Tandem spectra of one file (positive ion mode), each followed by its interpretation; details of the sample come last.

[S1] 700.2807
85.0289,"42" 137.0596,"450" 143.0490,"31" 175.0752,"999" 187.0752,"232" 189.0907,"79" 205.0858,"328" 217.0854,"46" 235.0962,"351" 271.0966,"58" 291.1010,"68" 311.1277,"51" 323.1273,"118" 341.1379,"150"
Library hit: Pinoresinol diglucoside; C32H42O16; [M+NH4]+; COc1cc(C2OCC3C(c4ccc(OC5OC(CO)C(O)C(O)C5O)c(OC)c4)OCC23)ccc1OC1OC(CO)C(O)C(O)C1O. No standard was run, so an isomer is possible. Class: Lignans, neolignans and related compounds / Lignan glycosides. Observed at 3.9 min.
Assigned peaks: m/z 341.1379 C20H21O5+; m/z 323.1273 C20H19O4+; m/z 311.1277 C19H19O4+; m/z 291.1010 C19H15O3+; m/z 271.0966 C16H15O4+; m/z 235.0962 C13H15O4+; m/z 217.0854 C13H13O3+; m/z 205.0858 C12H13O3+; m/z 189.0907 C12H13O2+; m/z 187.0752 C12H11O2+; m/z 175.0752 C11H11O2+; m/z 143.0490 C10H7O+; m/z 137.0596 C8H9O2+; m/z 85.0289 C4H5O2+

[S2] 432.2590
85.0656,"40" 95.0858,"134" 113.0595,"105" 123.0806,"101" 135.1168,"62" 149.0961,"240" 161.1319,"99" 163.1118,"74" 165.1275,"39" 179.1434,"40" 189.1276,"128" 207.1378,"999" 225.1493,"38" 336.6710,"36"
Likely formula C21H34O8 ([M+NH4]+, ion C21H38NO8+). Confidence 0.95. Observed at 3.9 min.
Assigned peaks: m/z 207.1378 C13H19O2+; m/z 189.1276 C13H17O+; m/z 163.1118 C11H15O+; m/z 161.1319 C12H17+; m/z 149.0961 C10H13O+; m/z 135.1168 C10H15+; m/z 123.0806 C8H11O+; m/z 113.0595 C6H9O2+; m/z 95.0858 C7H11+

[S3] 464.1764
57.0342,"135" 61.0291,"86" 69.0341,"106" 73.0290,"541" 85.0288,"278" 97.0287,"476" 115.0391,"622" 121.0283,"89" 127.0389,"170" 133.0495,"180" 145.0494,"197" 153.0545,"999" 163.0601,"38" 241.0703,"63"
C19H26O12, seen as [M+NH4]+. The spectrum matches Gaultherin, COC(=O)c1ccccc1OC1OC(COC2OCC(O)C(O)C2O)C(O)C(O)C1O (MSI level 2). A positional isomer or stereoisomer could give the same spectrum. Belongs to Organic oxygen compounds / Organooxygen compounds. Observed at 4.0 min.
Assigned peaks: m/z 241.0703 C11H13O6+; m/z 163.0601 C6H11O5+; m/z 153.0545 C8H9O3+; m/z 145.0494 C6H9O4+; m/z 133.0495 C5H9O4+; m/z 127.0389 C6H7O3+; m/z 121.0283 C7H5O2+; m/z 115.0391 C5H7O3+; m/z 97.0287 C5H5O2+; m/z 85.0288 C4H5O2+; m/z 73.0290 C3H5O2+; m/z 69.0341 C4H5O+; m/z 61.0291 C2H5O2+; m/z 57.0342 C3H5O+

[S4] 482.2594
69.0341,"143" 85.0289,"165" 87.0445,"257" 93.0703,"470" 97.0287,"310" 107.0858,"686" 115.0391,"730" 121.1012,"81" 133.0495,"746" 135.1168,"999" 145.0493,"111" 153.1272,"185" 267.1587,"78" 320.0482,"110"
Likely formula C21H36O11 ([M+NH4]+, ion C21H40NO11+). Class: Prenol lipids. Confidence 0.98. Observed at 4.1 min.
Assigned peaks: m/z 153.1272 C10H17O+; m/z 145.0493 C6H9O4+; m/z 135.1168 C10H15+; m/z 133.0495 C5H9O4+; m/z 121.1012 C9H13+; m/z 115.0391 C5H7O3+; m/z 107.0858 C8H11+; m/z 97.0287 C5H5O2+; m/z 93.0703 C7H9+; m/z 87.0445 C4H7O2+; m/z 85.0289 C4H5O2+; m/z 69.0341 C4H5O+

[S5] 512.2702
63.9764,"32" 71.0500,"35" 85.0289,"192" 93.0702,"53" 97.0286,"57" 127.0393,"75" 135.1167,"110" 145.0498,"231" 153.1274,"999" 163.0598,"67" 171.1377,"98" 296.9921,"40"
Likely formula C22H38O12 ([M+NH4]+, ion C22H42NO12+). Confidence 0.98. Observed at 4.3 min.
Assigned peaks: m/z 171.1377 C10H19O2+; m/z 163.0598 C6H11O5+; m/z 153.1274 C10H17O+; m/z 145.0498 C6H9O4+; m/z 135.1167 C10H15+; m/z 127.0393 C6H7O3+; m/z 97.0286 C5H5O2+; m/z 93.0702 C7H9+; m/z 85.0289 C4H5O2+

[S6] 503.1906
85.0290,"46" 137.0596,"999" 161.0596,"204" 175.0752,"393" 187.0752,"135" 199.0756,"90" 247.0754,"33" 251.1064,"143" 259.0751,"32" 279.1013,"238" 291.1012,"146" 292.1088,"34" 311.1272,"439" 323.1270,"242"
The ion is C26H31O10+. Confidence 1.00. Observed at 4.4 min.
Assigned peaks: m/z 323.1270 C20H19O4+; m/z 311.1272 C19H19O4+; m/z 291.1012 C19H15O3+; m/z 279.1013 C18H15O3+; m/z 251.1064 C17H15O2+; m/z 199.0756 C13H11O2+; m/z 187.0752 C12H11O2+; m/z 175.0752 C11H11O2+; m/z 161.0596 C10H9O2+; m/z 137.0596 C8H9O2+; m/z 85.0290 C4H5O2+

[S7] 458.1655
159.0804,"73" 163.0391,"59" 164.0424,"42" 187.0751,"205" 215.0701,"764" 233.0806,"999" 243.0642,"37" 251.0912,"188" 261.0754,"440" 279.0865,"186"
Likely formula C20H24O11 ([M+NH4]+, ion C20H28NO11+). Confidence 0.98. Observed at 4.4 min.
Assigned peaks: m/z 279.0865 C14H15O6+; m/z 261.0754 C14H13O5+; m/z 251.0912 C13H15O5+; m/z 233.0806 C13H13O4+; m/z 215.0701 C13H11O3+; m/z 187.0751 C12H11O2+; m/z 163.0391 C9H7O3+; m/z 159.0804 C11H11O+

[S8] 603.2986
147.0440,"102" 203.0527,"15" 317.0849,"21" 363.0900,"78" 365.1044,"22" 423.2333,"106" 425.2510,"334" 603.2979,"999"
Likely formula C27H48O13 ([M+Na]+, ion C27H48NaO13+). Confidence 0.93. Observed at 4.5 min.
Possible structures for C27H48O13 [M+Na]+ (probability): C=CC(C)(CCC=C(C)CCC(OC1OC(CO)C(O)C(O)C1O)C(C)(C)O)OC1OC(CO)C(O)C(O)C1O (in silico): 0.13; C=CC(C)(CCC=C(C)CCC(O)C(C)(C)OC1OC(CO)C(O)C(O)C1O)OC1OC(CO)C(O)C(O)C1O (in silico): 0.05; not listed: 0.82
Assigned peaks: m/z 603.2979 precursor; m/z 425.2510 C21H38NaO7+; m/z 365.1044 C12H22NaO11+; m/z 363.0900 C12H20NaO11+; m/z 317.0849 C11H18NaO9+; m/z 203.0527 C6H12NaO6+; m/z 147.0440 C9H7O2+

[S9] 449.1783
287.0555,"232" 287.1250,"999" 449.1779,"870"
Likely formula C21H30O9 ([M+Na]+, ion C21H30NaO9+). Confidence 0.91. Observed at 4.6 min.
Assigned peaks: m/z 449.1779 precursor; m/z 287.1250 C15H20NaO4+

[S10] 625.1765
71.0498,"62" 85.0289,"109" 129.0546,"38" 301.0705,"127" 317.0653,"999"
The ion is C28H33O16+. Class: Flavonoids. Confidence 1.00. Observed at 4.6 min.
Assigned peaks: m/z 317.0653 C16H13O7+; m/z 301.0705 C16H13O6+; m/z 85.0289 C4H5O2+; m/z 71.0498 C4H7O+

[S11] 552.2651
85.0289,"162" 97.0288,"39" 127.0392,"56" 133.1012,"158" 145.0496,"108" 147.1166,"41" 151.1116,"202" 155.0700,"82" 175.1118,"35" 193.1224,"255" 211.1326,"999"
Likely formula C24H38O13 ([M+NH4]+, ion C24H42NO13+). Class: Fatty Acyls. Confidence 1.00. Observed at 4.6 min.
Assigned peaks: m/z 211.1326 C12H19O3+; m/z 193.1224 C12H17O2+; m/z 155.0700 C8H11O3+; m/z 151.1116 C10H15O+; m/z 147.1166 C11H15+; m/z 145.0496 C6H9O4+; m/z 133.1012 C10H13+; m/z 127.0392 C6H7O3+; m/z 85.0289 C4H5O2+

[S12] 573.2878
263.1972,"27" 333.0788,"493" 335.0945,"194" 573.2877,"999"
Likely formula C26H46O12 ([M+Na]+, ion C26H46NaO12+). Confidence 0.99. Observed at 4.7 min.
Assigned peaks: m/z 573.2877 precursor; m/z 335.0945 C11H20NaO10+; m/z 333.0788 C11H18NaO10+

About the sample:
Organism or sample type: Plumeria rubra
Mass spectrometer: Orbitrap Fusion
Material: stem
Setting: botanical garden, adult live plants
Data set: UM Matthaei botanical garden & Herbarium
